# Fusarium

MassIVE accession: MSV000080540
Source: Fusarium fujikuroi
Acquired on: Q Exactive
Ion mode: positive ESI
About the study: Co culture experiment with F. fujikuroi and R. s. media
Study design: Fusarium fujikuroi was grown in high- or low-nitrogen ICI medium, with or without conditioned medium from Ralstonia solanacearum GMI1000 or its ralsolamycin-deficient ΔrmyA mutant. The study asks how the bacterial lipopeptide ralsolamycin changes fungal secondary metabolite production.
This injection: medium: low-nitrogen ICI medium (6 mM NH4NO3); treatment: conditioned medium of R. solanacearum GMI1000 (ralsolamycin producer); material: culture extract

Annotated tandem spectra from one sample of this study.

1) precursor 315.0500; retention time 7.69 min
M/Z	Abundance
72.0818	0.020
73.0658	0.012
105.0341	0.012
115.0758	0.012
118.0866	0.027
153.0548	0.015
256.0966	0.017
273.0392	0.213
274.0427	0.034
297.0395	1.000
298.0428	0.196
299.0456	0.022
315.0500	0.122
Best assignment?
Formula C16H10O7 ([M+H]+), rings plus double bonds: 12. No structure assigned.
Fragment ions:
  315.0500 precursor
  297.0395 C16H9O6+ loss of H2O
  273.0392 C14H9O6+ loss of C2H2O

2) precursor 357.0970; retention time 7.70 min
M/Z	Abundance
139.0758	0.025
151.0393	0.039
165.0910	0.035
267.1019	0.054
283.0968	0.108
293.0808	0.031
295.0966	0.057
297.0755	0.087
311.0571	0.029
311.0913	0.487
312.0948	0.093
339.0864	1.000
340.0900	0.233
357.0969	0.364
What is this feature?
Likely formula C19H16O7 ([M+H]+, ion C19H17O7+).
Fragment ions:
  357.0969 precursor
  339.0864 C19H15O6+ loss of H2O
  311.0913 C18H15O5+ loss of CH2O2
  297.0755 C17H13O5+ loss of C2H4O2
  295.0966 C18H15O4+ loss of CH2O3
  283.0968 C17H15O4+ loss of C2H2O3
  267.1019 C17H15O3+ loss of C2H2O4

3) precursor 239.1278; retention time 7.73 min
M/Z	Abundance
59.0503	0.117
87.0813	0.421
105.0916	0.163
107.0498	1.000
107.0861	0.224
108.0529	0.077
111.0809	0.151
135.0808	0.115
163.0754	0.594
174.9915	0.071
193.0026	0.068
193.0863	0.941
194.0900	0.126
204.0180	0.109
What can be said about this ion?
Likely formula C13H18O4 ([M+H]+, ion C13H19O4+).
Fragment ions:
  193.0863 C11H13O3+ loss of C2H6O
  163.0754 C10H11O2+ loss of C3H8O2
  111.0809 C7H11O+
  107.0861 C8H11+
  107.0498 C7H7O+
  105.0916 C5H13O2+
  87.0813 C5H11O+
  59.0503 C3H7O+

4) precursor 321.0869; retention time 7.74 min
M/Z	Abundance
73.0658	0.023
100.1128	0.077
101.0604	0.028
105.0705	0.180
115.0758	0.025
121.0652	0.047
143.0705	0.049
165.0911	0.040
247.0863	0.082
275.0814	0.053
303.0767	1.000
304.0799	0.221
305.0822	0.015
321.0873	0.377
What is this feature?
Best ion formula, uncertain: C18H13N2O4+.
Fragment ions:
  321.0873 precursor
  303.0767 C18H11N2O3+ loss of H2O
  275.0814 C17H11N2O2+ loss of CH2O2
  247.0863 C16H11N2O+ loss of C2H2O3

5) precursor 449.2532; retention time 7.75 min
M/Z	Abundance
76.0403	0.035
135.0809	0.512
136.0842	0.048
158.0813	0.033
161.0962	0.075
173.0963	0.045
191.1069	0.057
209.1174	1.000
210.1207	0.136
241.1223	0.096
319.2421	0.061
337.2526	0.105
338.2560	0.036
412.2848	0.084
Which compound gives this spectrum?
Likely formula C25H36O7 ([M+H]+, ion C25H37O7+). Class: Benzene and substituted derivatives.
Possible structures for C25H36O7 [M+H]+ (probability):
  CC(C)(c1ccc(OCC(O)CO)cc1)c1ccc(OCC(O)COCCCCO)cc1 (in silico): 0.11
  not listed: 0.89
Fragment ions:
  337.2526 C24H33O+
  319.2421 C24H31+
  241.1223 C16H17O2+
  209.1174 C12H17O3+
  191.1069 C12H15O2+
  173.0963 C12H13O+
  161.0962 C11H13O+

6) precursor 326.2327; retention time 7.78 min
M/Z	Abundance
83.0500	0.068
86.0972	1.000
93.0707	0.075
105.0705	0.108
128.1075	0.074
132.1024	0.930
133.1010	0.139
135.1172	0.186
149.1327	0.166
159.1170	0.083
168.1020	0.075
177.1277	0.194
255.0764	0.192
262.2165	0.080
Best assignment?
Likely formula C18H31NO4 ([M+H]+, ion C18H32NO4+). Class: Carboxylic acids and derivatives.
Fragment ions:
  262.2165 C17H28NO+ loss of CH2O2 + H2O
  177.1277 C12H17O+
  168.1020 C9H14NO2+
  159.1170 C12H15+
  149.1327 C11H17+
  135.1172 C10H15+
  133.1010 C10H13+
  132.1024 C6H14NO2+
  128.1075 C7H14NO+
  105.0705 C8H9+
  93.0707 C7H9+
  86.0972 C5H12N+
  83.0500 C5H7O+

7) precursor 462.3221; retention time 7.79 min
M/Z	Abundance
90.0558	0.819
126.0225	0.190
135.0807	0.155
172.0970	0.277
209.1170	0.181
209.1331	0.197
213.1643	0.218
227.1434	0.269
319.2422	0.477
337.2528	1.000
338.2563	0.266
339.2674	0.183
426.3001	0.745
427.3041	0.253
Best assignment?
Ion formula C27H44NO5+; adduct and structure open. Class: Steroids and steroid derivatives.
Fragment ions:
  426.3001 C27H40NO3+ loss of 2 H2O
  337.2528 C24H33O+
  319.2422 C24H31+
  227.1434 C16H19O+
  213.1643 C16H21+
  209.1331 C16H17+
  209.1170 C12H17O3+
  172.0970 C8H14NO3+
  90.0558 C3H8NO2+

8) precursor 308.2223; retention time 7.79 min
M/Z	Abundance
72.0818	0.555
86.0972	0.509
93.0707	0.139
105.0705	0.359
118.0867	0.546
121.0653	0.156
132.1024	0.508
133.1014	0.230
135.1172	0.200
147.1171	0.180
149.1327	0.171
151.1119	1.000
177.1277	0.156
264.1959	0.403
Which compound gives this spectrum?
Likely formula C18H29NO3 ([M+H]+, ion C18H30NO3+). Class: Carboxylic acids and derivatives.
Fragment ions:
  264.1959 C16H26NO2+ loss of C2H4O
  177.1277 C12H17O+
  151.1119 C10H15O+
  149.1327 C11H17+
  147.1171 C11H15+
  135.1172 C10H15+
  133.1014 C10H13+
  132.1024 C6H14NO2+
  118.0867 C5H12NO2+
  105.0705 C8H9+
  93.0707 C7H9+
  86.0972 C5H12N+
  72.0818 C4H10N+

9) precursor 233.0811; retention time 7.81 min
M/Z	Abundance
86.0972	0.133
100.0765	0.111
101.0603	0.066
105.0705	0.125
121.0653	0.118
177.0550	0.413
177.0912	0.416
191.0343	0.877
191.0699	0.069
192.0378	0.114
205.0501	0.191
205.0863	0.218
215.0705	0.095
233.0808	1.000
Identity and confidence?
Formula only (level 4): ion C13H13O4+; adduct uncertain.
Fragment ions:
  233.0808 precursor
  215.0705 C13H11O3+ loss of H2O
  205.0863 C12H13O3+ loss of CO
  205.0501 C11H9O4+ loss of C2H4
  191.0699 C11H11O3+ loss of C2H2O
  191.0343 C10H7O4+ loss of C3H6
  177.0912 C11H13O2+ loss of C2O2
  177.0550 C10H9O3+ loss of C3H4O
  105.0705 C8H9+
  101.0603 C5H9O2+

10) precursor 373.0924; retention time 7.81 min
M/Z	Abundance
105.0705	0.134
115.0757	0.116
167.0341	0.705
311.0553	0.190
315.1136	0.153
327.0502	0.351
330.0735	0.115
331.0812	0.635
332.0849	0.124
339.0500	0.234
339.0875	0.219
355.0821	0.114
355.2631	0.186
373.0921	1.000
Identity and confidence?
Formula only (level 4): C19H16O8, [M+H]+.
Fragment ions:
  373.0921 precursor
  355.0821 C19H15O7+ loss of H2O
  339.0500 C18H11O7+ loss of CH6O
  331.0812 C17H15O7+ loss of C2H2O
  330.0735 C17H14O7+•
  327.0502 C17H11O7+ loss of C2H6O
  311.0553 C17H11O6+ loss of C2H6O2
  167.0341 C8H7O4+
  105.0705 C8H9+

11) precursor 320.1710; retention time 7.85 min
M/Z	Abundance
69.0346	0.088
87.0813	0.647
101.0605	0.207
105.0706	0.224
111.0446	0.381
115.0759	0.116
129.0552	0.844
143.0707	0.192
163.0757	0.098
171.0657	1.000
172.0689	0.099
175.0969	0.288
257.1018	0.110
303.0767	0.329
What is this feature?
Likely formula C14H22O7 ([M+NH4]+, ion C14H26NO7+).
Fragment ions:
  257.1018 C12H17O6+ loss of C2H9NO
  175.0969 C8H15O4+
  171.0657 C8H11O4+
  163.0757 C10H11O2+
  143.0707 C7H11O3+
  129.0552 C6H9O3+
  115.0759 C6H11O2+
  111.0446 C6H7O2+
  105.0706 C8H9+
  101.0605 C5H9O2+
  87.0813 C5H11O+
  69.0346 C4H5O+

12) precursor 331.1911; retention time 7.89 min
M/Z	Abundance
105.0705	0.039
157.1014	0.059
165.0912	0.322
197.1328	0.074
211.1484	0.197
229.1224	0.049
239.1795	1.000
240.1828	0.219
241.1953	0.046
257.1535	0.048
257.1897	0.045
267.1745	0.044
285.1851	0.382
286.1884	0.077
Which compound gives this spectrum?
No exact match. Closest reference: Gibberellin A12, C=C1CC23CC1CCC2C1(C)CCCC(C)(C(=O)O)C1C3C(=O)O ([M+H]+ 333.2060), shifted by -2.0157 (-H2). That gives C20H26O4 ([M+H]+). The link is tentative.
Fragment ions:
  285.1851 C19H25O2+ loss of CH2O2
  267.1745 C19H23O+ loss of CH2O2 + H2O
  257.1897 C18H25O+ loss of C2H2O3
  241.1953 C18H25+ loss of C2H2O4
  239.1795 C18H23+ loss of C2H4O4
  229.1224 C15H17O2+
  211.1484 C16H19+
  197.1328 C15H17+
  157.1014 C12H13+
  105.0705 C8H9+

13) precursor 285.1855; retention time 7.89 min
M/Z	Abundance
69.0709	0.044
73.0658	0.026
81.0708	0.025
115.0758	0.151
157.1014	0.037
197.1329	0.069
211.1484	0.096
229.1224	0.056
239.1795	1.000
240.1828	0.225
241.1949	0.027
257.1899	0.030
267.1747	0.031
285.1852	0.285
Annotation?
Ion formula C19H25O2+; adduct and structure open.
Fragment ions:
  285.1852 precursor
  239.1795 C18H23+ loss of CH2O2
  229.1224 C15H17O2+ loss of C4H8
  211.1484 C16H19+ loss of C3H6O2
  197.1329 C15H17+ loss of C4H8O2
  115.0758 C6H11O2+
  69.0709 C5H9+

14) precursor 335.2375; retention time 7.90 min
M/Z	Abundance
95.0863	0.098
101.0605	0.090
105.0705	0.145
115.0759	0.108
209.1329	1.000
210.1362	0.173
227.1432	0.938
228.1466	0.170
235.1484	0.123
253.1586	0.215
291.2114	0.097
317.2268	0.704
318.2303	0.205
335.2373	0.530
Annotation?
Best ion formula, uncertain: C24H31O+. May be an in-source fragment.
Fragment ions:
  335.2373 precursor
  317.2268 C24H29+ loss of H2O
  291.2114 C22H27+ loss of C2H4O
  253.1586 C18H21O+ loss of C6H10
  235.1484 C18H19+
  227.1432 C16H19O+
  209.1329 C16H17+
  105.0705 C8H9+
  95.0863 C7H11+

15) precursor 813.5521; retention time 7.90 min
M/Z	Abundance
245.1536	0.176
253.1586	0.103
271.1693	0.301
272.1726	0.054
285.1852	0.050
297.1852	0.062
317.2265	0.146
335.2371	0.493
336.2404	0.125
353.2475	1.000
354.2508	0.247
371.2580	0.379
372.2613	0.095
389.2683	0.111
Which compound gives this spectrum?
Ion formula C48H77O10+; adduct and structure open. Class: Steroids and steroid derivatives.
Possible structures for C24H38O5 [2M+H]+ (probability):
  3-alpha-7-beta-12-keto, CC(CCC(=O)O)C1CCC2C3C(O)CC4CC(O)CCC4(C)C3CC(=O)C12C: 0.30
  not listed: 0.70
Fragment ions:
  389.2683 C24H37O4+
  371.2580 C24H35O3+
  353.2475 C24H33O2+
  335.2371 C24H31O+
  317.2265 C24H29+
  297.1852 C20H25O2+
  285.1852 C19H25O2+
  271.1693 C18H23O2+
  253.1586 C18H21O+
  245.1536 C16H21O2+

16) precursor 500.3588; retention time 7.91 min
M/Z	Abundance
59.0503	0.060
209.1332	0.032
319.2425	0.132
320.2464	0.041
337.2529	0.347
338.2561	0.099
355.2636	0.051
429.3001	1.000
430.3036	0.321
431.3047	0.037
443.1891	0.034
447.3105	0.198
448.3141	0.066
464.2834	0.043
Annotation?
Likely formula C27H46O7 ([M+NH4]+, ion C27H50NO7+). Class: Steroids and steroid derivatives.
Possible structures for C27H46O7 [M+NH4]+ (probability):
  CC(CCC(=O)OCC(O)CO)C1CCC2C3C(O)CC4CC(O)CCC4(C)C3CC(O)C12C (in silico): 0.09
  CC(CCC(=O)OC(CO)CO)C1CCC2C3C(O)CC4CC(O)CCC4(C)C3CC(O)C12C (in silico): 0.03
  not listed: 0.88
Fragment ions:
  447.3105 C27H43O5+ loss of 2 H2O + NH3
  429.3001 C27H41O4+ loss of H9NO3
  355.2636 C24H35O2+
  337.2529 C24H33O+
  59.0503 C3H7O+

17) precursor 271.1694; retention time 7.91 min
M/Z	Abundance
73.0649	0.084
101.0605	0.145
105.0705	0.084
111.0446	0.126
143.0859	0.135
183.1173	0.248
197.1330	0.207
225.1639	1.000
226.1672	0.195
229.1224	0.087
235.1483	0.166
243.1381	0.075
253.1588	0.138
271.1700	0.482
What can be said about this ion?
Ion formula C18H23O2+; adduct and structure open.
Fragment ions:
  271.1700 precursor
  253.1588 C18H21O+ loss of H2O
  243.1381 C16H19O2+ loss of C2H4
  235.1483 C18H19+ loss of 2 H2O
  229.1224 C15H17O2+ loss of C3H6
  225.1639 C17H21+ loss of CH2O2
  197.1330 C15H17+ loss of C3H6O2
  183.1173 C14H15+ loss of C4H8O2
  143.0859 C11H11+
  111.0446 C6H7O2+
  105.0705 C8H9+
  101.0605 C5H9O2+
  73.0649 C4H9O+

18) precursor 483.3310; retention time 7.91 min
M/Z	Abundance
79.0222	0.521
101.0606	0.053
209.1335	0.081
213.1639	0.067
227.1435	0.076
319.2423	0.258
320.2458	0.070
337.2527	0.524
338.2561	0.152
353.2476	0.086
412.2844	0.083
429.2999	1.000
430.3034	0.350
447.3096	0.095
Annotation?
Likely formula C27H46O7 ([M+H]+, ion C27H47O7+). Class: Steroids and steroid derivatives.
Fragment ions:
  447.3096 C27H43O5+ loss of 2 H2O
  429.2999 C27H41O4+ loss of 3 H2O
  353.2476 C24H33O2+
  337.2527 C24H33O+
  319.2423 C24H31+
  227.1435 C16H19O+
  213.1639 C16H21+
  209.1335 C16H17+
  101.0606 C5H9O2+

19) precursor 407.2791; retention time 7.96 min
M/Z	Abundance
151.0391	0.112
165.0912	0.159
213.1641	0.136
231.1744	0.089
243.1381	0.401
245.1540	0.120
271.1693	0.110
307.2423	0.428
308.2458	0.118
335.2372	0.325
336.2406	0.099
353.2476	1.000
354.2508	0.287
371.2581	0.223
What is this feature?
[M+H]+ of C24H38O5. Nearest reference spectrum 3-alpha-7-beta-12-keto, CC(CCC(=O)O)C1CCC2C3C(O)CC4CC(O)CCC4(C)C3CC(=O)C12C; the fit is partial, so an isomer is as likely. Compound class: Steroids and steroid derivatives.
Fragment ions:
  371.2581 C24H35O3+ loss of 2 H2O
  353.2476 C24H33O2+ loss of 3 H2O
  335.2372 C24H31O+ loss of H8O4
  307.2423 C23H31+
  245.1540 C16H21O2+
  231.1744 C16H23O+
  213.1641 C16H21+

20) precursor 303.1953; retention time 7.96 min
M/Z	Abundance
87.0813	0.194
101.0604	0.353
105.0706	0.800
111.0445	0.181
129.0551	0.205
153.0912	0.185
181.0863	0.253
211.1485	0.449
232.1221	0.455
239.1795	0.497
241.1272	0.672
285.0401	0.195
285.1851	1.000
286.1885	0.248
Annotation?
Ion formula C19H27O3+; adduct and structure open.
Possible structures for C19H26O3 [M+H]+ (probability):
  formestane, CC12CCC3C(CCC4=C(O)C(=O)CCC43C)C1CCC2=O: 0.07
  7-Keto-dehydroepiandrosterone, CC12CCC3C(C(=O)C=C4CC(O)CCC43C)C1CCC2=O: 0.04
  C=C1C(=O)C23CCC4C(C)(CCC(O)C45CO5)C2CCC1C3: 0.03
  not listed: 0.86
Fragment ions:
  285.1851 C19H25O2+ loss of H2O
  239.1795 C18H23+ loss of CH2O2 + H2O
  211.1485 C16H19+ loss of C3H8O3
  181.0863 C10H13O3+
  153.0912 C9H13O2+
  129.0551 C6H9O3+
  111.0445 C6H7O2+
  105.0706 C8H9+
  101.0604 C5H9O2+
  87.0813 C5H11O+

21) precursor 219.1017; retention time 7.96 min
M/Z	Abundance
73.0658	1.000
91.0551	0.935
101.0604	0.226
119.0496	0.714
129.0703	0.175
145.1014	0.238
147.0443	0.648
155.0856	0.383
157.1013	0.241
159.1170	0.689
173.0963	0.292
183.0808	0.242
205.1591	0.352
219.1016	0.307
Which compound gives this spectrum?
Ion formula C13H15O3+; adduct and structure open.
Fragment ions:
  219.1016 precursor
  183.0808 C13H11O+ loss of 2 H2O
  173.0963 C12H13O+ loss of CH2O2
  157.1013 C12H13+ loss of CH2O3
  155.0856 C12H11+ loss of CH2O2 + H2O
  147.0443 C9H7O2+ loss of C4H8O
  145.1014 C11H13+ loss of C2H2O3
  129.0703 C10H9+ loss of C3H6O3
  119.0496 C8H7O+
  101.0604 C5H9O2+
  91.0551 C7H7+
  73.0658 C4H9O+

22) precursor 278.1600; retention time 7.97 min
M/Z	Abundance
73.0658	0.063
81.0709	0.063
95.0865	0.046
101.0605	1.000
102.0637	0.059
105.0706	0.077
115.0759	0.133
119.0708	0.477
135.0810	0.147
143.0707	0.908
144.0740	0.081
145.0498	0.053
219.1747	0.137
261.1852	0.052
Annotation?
Likely formula C12H20O6 ([M+NH4]+, ion C12H24NO6+).
Fragment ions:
  145.0498 C6H9O4+
  143.0707 C7H11O3+
  119.0708 C5H11O3+
  115.0759 C6H11O2+
  105.0706 C8H9+
  101.0605 C5H9O2+
  95.0865 C7H11+
  81.0709 C6H9+
  73.0658 C4H9O+

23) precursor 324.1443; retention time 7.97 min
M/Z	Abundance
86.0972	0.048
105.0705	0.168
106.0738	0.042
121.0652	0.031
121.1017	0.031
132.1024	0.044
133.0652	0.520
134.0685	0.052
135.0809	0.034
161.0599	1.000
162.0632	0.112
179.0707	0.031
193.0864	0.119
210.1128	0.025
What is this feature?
Ion formula C16H22NO6+; adduct and structure open.
Fragment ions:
  193.0864 C11H13O3+
  161.0599 C10H9O2+
  133.0652 C9H9O+
  132.1024 C6H14NO2+
  105.0705 C8H9+
  86.0972 C5H12N+

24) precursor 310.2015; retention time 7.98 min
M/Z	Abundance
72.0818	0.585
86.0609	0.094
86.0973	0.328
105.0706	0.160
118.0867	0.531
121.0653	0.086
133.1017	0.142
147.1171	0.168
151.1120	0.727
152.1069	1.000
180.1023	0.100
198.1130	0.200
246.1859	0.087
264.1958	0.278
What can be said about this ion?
Likely formula C17H27NO4 ([M+H]+, ion C17H28NO4+).
Fragment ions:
  264.1958 C16H26NO2+ loss of CH2O2
  246.1859 C16H24NO+ loss of CH2O2 + H2O
  198.1130 C10H16NO3+
  180.1023 C10H14NO2+
  152.1069 C9H14NO+
  151.1120 C10H15O+
  147.1171 C11H15+
  133.1017 C10H13+
  118.0867 C5H12NO2+
  105.0706 C8H9+
  86.0973 C5H12N+
  86.0609 C4H8NO+
  72.0818 C4H10N+

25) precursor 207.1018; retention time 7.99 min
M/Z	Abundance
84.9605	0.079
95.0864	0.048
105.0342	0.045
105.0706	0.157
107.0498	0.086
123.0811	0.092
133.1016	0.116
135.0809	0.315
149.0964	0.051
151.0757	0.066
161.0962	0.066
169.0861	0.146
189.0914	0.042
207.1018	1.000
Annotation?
Precursor ion composition C12H15O3+; no structure assigned.
Fragment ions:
  207.1018 precursor
  189.0914 C12H13O2+ loss of H2O
  169.0861 C9H13O3+ loss of C3H2
  161.0962 C11H13O+ loss of CH2O2
  151.0757 C9H11O2+ loss of C3H4O
  149.0964 C10H13O+ loss of C2H2O2
  133.1016 C10H13+ loss of C2H2O3
  123.0811 C8H11O+ loss of C4H4O2
  107.0498 C7H7O+
  105.0706 C8H9+
  105.0342 C7H5O+
  95.0864 C7H11+

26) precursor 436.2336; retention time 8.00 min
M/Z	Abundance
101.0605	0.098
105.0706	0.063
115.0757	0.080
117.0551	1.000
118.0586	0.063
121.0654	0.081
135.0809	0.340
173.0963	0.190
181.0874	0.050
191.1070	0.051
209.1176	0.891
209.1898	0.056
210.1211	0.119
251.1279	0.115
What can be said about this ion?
Likely formula C23H30O7 ([M+NH4]+, ion C23H34NO7+). Class: Benzene and substituted derivatives.
Possible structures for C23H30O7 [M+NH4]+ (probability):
  CC(=O)OCC(O)COc1ccc(C(C)(C)c2ccc(OCC(O)CO)cc2)cc1 (in silico): 0.20
  CC(=O)OC(CO)COc1ccc(C(C)(C)c2ccc(OCC(O)CO)cc2)cc1 (in silico): 0.04
  not listed: 0.76
Fragment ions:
  251.1279 C14H19O4+
  209.1898 C14H25O+
  209.1176 C12H17O3+
  191.1070 C12H15O2+
  181.0874 C10H13O3+
  173.0963 C12H13O+
  117.0551 C5H9O3+
  115.0757 C6H11O2+
  105.0706 C8H9+
  101.0605 C5H9O2+

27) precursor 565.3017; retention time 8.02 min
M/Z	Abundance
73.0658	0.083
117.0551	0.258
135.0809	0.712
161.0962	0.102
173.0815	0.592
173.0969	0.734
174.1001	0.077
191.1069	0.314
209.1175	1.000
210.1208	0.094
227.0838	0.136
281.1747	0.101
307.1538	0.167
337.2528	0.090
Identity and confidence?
Likely formula C30H44O10 ([M+H]+, ion C30H45O10+). Class: Benzene and substituted derivatives.
Fragment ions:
  337.2528 C24H33O+
  307.1538 C17H23O5+
  281.1747 C16H25O4+
  209.1175 C12H17O3+
  191.1069 C12H15O2+
  173.0969 C12H13O+
  173.0815 C8H13O4+
  161.0962 C11H13O+
  117.0551 C5H9O3+
  73.0658 C4H9O+

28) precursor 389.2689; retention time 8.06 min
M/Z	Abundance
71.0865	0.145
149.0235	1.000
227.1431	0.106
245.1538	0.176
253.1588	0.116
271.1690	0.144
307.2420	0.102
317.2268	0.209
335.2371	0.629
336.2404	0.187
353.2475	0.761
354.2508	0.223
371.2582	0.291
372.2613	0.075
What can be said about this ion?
Ion formula C24H37O4+; adduct and structure open. Class: Steroids and steroid derivatives.
Fragment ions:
  371.2582 C24H35O3+ loss of H2O
  353.2475 C24H33O2+ loss of 2 H2O
  335.2371 C24H31O+ loss of 3 H2O
  317.2268 C24H29+ loss of H8O4
  307.2420 C23H31+ loss of CH6O4
  271.1690 C18H23O2+
  245.1538 C16H21O2+
  227.1431 C16H19O+
  149.0235 C8H5O3+
  71.0865 C5H11+

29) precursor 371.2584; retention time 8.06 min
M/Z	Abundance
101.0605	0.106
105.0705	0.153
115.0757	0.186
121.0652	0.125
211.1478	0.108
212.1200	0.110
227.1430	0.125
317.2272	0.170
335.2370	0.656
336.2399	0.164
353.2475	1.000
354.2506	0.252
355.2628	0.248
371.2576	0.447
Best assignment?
Ion formula C24H35O3+; adduct and structure open. Class: Steroids and steroid derivatives. Co-elutes with 28, which gives this ion as a fragment: possibly formed in the source.
Fragment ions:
  371.2576 precursor
  353.2475 C24H33O2+ loss of H2O
  335.2370 C24H31O+ loss of 2 H2O
  317.2272 C24H29+ loss of 3 H2O
  227.1430 C16H19O+
  212.1200 C15H16O+•
  211.1478 C16H19+
  115.0757 C6H11O2+
  105.0705 C8H9+
  101.0605 C5H9O2+

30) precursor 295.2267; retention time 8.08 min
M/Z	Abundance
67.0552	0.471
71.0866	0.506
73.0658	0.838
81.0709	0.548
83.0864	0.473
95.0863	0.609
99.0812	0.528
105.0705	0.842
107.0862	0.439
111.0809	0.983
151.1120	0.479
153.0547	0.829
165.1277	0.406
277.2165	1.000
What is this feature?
Likely formula C18H30O3 ([M+H]+, ion C18H31O3+).
Fragment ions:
  277.2165 C18H29O2+ loss of H2O
  165.1277 C11H17O+
  153.0547 C8H9O3+
  151.1120 C10H15O+
  111.0809 C7H11O+
  107.0862 C8H11+
  105.0705 C8H9+
  99.0812 C6H11O+
  95.0863 C7H11+
  83.0864 C6H11+
  81.0709 C6H9+
  73.0658 C4H9O+
  71.0866 C5H11+
  67.0552 C5H7+

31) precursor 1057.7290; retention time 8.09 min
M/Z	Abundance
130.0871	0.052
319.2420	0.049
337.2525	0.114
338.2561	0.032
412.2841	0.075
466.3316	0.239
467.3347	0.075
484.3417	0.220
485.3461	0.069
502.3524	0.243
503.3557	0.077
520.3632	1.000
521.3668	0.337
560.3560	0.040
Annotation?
No annotation.

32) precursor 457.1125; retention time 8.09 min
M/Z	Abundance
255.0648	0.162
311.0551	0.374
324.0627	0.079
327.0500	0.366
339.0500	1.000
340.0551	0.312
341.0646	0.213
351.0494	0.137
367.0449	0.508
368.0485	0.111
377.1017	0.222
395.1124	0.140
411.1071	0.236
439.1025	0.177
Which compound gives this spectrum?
Ion formula C23H21O10+; adduct and structure open.
Fragment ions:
  439.1025 C23H19O9+ loss of H2O
  411.1071 C22H19O8+ loss of CH2O2
  395.1124 C22H19O7+ loss of CH2O3
  377.1017 C22H17O6+ loss of CH4O4
  367.0449 C19H11O8+ loss of C4H10O2
  351.0494 C19H11O7+
  339.0500 C18H11O7+
  327.0500 C17H11O7+
  311.0551 C17H11O6+
  255.0648 C15H11O4+

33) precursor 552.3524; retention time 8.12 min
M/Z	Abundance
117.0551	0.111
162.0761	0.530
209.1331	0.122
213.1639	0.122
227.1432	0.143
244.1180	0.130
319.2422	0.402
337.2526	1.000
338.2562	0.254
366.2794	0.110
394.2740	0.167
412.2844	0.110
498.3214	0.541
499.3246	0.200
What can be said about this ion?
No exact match. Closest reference: Val-CA, CC(C)C(NC(=O)CCC(C)C1CCC2C3C(O)CC4CC(O)CCC4(C)C3CC(O)C12C)C(=O)O ([M+H]+ 508.3633), shifted by +43.9898 (+CO2). Formula C30H49NO8, [M+H]+. Suggests a carboxyl group added. The link is tentative.
Fragment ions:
  498.3214 C30H44NO5+ loss of 3 H2O
  244.1180 C11H18NO5+
  227.1432 C16H19O+
  213.1639 C16H21+
  209.1331 C16H17+
  162.0761 C6H12NO4+
